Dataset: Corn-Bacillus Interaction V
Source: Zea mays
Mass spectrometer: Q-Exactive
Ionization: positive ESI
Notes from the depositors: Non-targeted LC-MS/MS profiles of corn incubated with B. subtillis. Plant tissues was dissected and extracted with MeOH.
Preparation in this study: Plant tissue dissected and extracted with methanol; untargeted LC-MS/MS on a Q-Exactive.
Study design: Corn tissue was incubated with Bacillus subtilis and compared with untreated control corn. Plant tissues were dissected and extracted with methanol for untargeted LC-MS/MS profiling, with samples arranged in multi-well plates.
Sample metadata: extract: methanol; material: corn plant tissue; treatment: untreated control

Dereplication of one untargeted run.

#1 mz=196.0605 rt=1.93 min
(122.0600,0.048) C7H8NO+ (C2H2O3 lost), (150.0550,0.773) C8H8NO2+ (CH2O2 lost), (151.0585,0.086),
(178.0498,1.000) C9H8NO3+ (H2O lost), (179.0533,0.129)
ID: Ion formula C9H10NO4+; adduct and structure open. (p = 1.00)

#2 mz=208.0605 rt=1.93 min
(84.9599,0.776), (102.9703,0.151), (125.9863,0.107),
(137.0472,0.289) C7H7NO2+•, (143.9969,0.297), (149.0596,0.122) C9H9O2+ (CHNO2 lost),
(150.0548,0.142) C8H8NO2+ (C2H2O2 lost), (163.0265,0.168) C8H5NO3+•, (165.0422,0.224) C8H7NO3+•,
(166.0500,0.124) C8H8NO3+ (C2H2O lost), (168.0292,0.105) C7H6NO4+ (C3H4 lost), (178.0500,0.779) C9H8NO3+ (CH2O lost),
(179.0536,0.096), (180.0656,1.000) C9H10NO3+ (CO lost), (181.0690,0.118),
(183.0528,0.133) C8H9NO4+•, (193.0370,0.339) C9H7NO4+•, (208.0605,0.543) C10H10NO4+ (precursor)
ID: Ion formula C10H10NO4+; adduct and structure open. May be an in-source fragment. (p = 0.91)

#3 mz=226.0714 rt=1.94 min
(84.9598,0.070), (85.0286,0.104) C4H5O2+, (110.0602,0.072) C6H8NO+,
(137.0473,0.071), (138.0551,0.124) C7H8NO2+ (C3H4O3 lost), (147.0442,0.077) C9H7O2+ (CH5NO3 lost),
(163.0265,0.076), (165.0421,0.120) C8H7NO3+•, (166.0500,0.228) C8H8NO3+ (C2H4O2 lost),
(175.0392,0.127), (178.0500,0.521) C9H8NO3+ (CH4O2 lost), (180.0656,0.617) C9H10NO3+ (CH2O2 lost),
(181.0691,0.085), (193.0368,0.180) C9H7NO4+•, (207.0654,0.166),
(208.0604,1.000) C10H10NO4+ (H2O lost), (209.0640,0.150), (226.0710,0.106) C10H12NO5+ (precursor)
ID: Likely formula C10H11NO5 ([M+H]+, ion C10H12NO5+). (p = 0.97)
